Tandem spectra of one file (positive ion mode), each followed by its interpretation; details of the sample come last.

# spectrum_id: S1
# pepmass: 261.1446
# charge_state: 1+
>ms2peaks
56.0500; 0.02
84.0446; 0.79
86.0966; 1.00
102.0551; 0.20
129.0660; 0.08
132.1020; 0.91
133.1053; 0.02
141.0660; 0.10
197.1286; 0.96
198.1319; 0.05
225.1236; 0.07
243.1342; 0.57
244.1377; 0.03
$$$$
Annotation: C11H21N2O5+; most likely C11H20N2O5 as [M+H]+. No structure assigned. Class: Carboxylic acids and derivatives. Estimated probability 0.99. tR 2.6 min.
Fragment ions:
243.1342 = C11H19N2O4+ loss of H2O
225.1236 = C11H17N2O3+ loss of 2 H2O
197.1286 = C10H17N2O2+ loss of CH2O2 + H2O
141.0660 = C6H9N2O2+
132.1020 = C6H14NO2+
129.0660 = C5H9N2O2+
102.0551 = C4H8NO2+
86.0966 = C5H12N+
84.0446 = C4H6NO+
Chance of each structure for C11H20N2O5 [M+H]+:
glutamylisoleucine, CCC(C)C(NC(=O)C(N)CCC(=O)O)C(=O)O (0.43)
Glu-Leu, CC(C)CC(NC(=O)C(N)CCC(=O)O)C(=O)O (0.03)
gamma-Glu-Ile, CCC(C)C(NC(=O)CCC(N)C(=O)O)C(=O)O (0.03)
something else (0.51)

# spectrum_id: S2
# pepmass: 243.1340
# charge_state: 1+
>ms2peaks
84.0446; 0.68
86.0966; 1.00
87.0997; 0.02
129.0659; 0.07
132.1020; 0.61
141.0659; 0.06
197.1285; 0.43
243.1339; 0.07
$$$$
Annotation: Level 3: related to the [M+H]+ ion of Pyroglutamylvaline, CC(C)C(NC(=O)C1CCC(=O)N1)C(=O)O, with +CH2 (+14.0157 Da). That gives C11H18N2O4 ([M+H]+). Probably one more CH2 (methylated form or homolog); the site is not known. Treat the relationship as a lead only. Co-elutes with S1, which gives this ion as a fragment: possibly formed in the source. tR 2.6 min.
Fragment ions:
243.1339 = C11H19N2O4+ precursor
197.1285 = C10H17N2O2+ loss of CH2O2
132.1020 = C6H14NO2+
129.0659 = C5H9N2O2+
86.0966 = C5H12N+
84.0446 = C4H6NO+

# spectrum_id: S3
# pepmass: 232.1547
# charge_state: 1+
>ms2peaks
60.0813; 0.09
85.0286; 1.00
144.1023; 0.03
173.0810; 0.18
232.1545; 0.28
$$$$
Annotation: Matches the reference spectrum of CAR 4:0: C11H22NO4, ion [M]+. The spectrum gives chain length, not branching or attachment site. Class: acylcarnitine. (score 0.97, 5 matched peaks). tR 0.6 min.
Fragment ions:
232.1545 = C11H22NO4+ precursor
173.0810 = C8H13O4+ loss of C3H9N
144.1023 = C7H14NO2+ loss of C4H8O2
85.0286 = C4H5O2+
60.0813 = C3H10N+

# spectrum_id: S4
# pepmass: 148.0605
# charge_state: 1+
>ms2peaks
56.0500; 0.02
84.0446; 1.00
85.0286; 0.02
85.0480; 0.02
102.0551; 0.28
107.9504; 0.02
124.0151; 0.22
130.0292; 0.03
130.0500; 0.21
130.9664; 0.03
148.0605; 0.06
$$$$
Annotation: glutamic acid, C5H9NO4, [M+H]+, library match (level 2). SMILES NC(CCC(=O)O)C(=O)O. Compound class: Organic acids and derivatives > Carboxylic acids and derivatives. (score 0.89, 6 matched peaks). tR 2.6 min.
Fragment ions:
148.0605 = C5H10NO4+ precursor
130.0500 = C5H8NO3+ loss of H2O
102.0551 = C4H8NO2+ loss of CH2O2
85.0286 = C4H5O2+ loss of CH5NO2
84.0446 = C4H6NO+ loss of CH2O2 + H2O
56.0500 = C3H6N+ loss of C2H4O4

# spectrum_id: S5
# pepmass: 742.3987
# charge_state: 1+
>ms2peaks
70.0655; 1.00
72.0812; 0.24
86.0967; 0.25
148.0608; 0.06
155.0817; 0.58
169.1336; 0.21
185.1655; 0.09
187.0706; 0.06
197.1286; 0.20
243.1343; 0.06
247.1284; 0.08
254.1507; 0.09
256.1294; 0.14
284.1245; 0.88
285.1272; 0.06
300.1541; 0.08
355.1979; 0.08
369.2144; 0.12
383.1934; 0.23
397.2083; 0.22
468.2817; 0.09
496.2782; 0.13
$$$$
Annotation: C33H56N7O12+; most likely C33H55N7O12 as [M+H]+. No structure assigned. Estimated probability 0.97. tR 2.6 min.
Fragment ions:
496.2782 = C23H38N5O7+
383.1934 = C17H27N4O6+
369.2144 = C17H29N4O5+
284.1245 = C12H18N3O5+
256.1294 = C11H18N3O4+
254.1507 = C12H20N3O3+
247.1284 = C10H19N2O5+
243.1343 = C11H19N2O4+
197.1286 = C10H17N2O2+
187.0706 = C7H11N2O4+
185.1655 = C10H21N2O+
169.1336 = C9H17N2O+
155.0817 = C7H11N2O2+
148.0608 = C5H10NO4+
86.0967 = C5H12N+
72.0812 = C4H10N+
70.0655 = C4H8N+
Chance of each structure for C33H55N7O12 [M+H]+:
CCC(C)C(NC(=O)C(CCC(=O)O)NC(=O)CNC(=O)C1CCCN1C(=O)C(N)C(C)C)C(=O)NC(C(=O)NC(CCC(=O)O)C(=O)O)C(C)C (0.43)
CC(C)CC(NC(=O)C(CCC(=O)O)NC(=O)CNC(=O)C1CCCN1C(=O)C(N)C(C)C)C(=O)NC(C(=O)NC(CCC(=O)O)C(=O)O)C(C)C (in silico) (0.03)
something else (0.54)

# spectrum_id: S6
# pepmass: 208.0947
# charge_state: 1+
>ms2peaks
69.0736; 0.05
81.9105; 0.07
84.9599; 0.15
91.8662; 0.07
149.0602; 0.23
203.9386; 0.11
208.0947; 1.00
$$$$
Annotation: No confident match or formula. tR 2.5 min.

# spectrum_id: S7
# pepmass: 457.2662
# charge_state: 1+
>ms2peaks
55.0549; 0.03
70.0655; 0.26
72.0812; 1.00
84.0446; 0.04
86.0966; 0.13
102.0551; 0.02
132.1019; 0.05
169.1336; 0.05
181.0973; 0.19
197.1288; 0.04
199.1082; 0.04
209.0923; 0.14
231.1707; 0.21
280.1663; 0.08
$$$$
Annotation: C21H37N4O7+; most likely C21H36N4O7 as [M+H]+. No structure assigned. Class: Polypeptides. Estimated probability 1.00. tR 2.6 min.
Fragment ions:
280.1663 = C14H22N3O3+
231.1707 = C11H23N2O3+
209.0923 = C10H13N2O3+
199.1082 = C9H15N2O3+
197.1288 = C10H17N2O2+
181.0973 = C9H13N2O2+
169.1336 = C9H17N2O+
132.1019 = C6H14NO2+
86.0966 = C5H12N+
72.0812 = C4H10N+
70.0655 = C4H8N+
Chance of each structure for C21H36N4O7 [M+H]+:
CC(C)CC(NC(=O)C(NC(=O)C1CCCN1C(=O)C(N)CCC(=O)O)C(C)C)C(=O)O (in silico) (0.13)
CCC(C)C(NC(=O)C(NC(=O)C1CCCN1C(=O)C(N)CCC(=O)O)C(C)C)C(=O)O (in silico) (0.06)
something else (0.81)

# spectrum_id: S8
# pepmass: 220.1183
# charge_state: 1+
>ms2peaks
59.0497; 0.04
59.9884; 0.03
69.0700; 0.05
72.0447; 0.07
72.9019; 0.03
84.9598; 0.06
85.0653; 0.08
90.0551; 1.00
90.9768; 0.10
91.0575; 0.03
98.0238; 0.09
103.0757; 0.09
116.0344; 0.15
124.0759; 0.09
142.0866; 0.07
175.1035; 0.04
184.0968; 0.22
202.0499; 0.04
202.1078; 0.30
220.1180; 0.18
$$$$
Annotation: pantothenic acid, C9H17NO5, [M+H]+, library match (level 2). SMILES CC(C)(CO)C(O)C(=O)NCCC(=O)O. Belongs to Organooxygen compounds. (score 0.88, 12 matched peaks). tR 0.6 min.
Fragment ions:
220.1180 = C9H18NO5+ precursor
202.1078 = C9H16NO4+ loss of H2O
184.0968 = C9H14NO3+ loss of 2 H2O
142.0866 = C7H12NO2+ loss of C2H6O3
124.0759 = C7H10NO+ loss of C2H8O4
116.0344 = C4H6NO3+ from *C(=O)NCCC(=O)O
103.0757 = C5H11O2+ from *C(O)C(C)(C)CO
98.0238 = C4H4NO2+
90.0551 = C3H8NO2+
85.0653 = C5H9O+
72.0447 = C3H6NO+
69.0700 = C5H9+
59.0497 = C3H7O+

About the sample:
Source: Pseudomonas psychrophila
Mass spectrometer: Q Exactive
Preparation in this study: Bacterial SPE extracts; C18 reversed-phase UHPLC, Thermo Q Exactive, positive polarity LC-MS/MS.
Sample: method: C18 RP, positive, Q Exactive
Study: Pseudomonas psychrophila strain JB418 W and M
Keywords: bacteria, cheese culture
MassIVE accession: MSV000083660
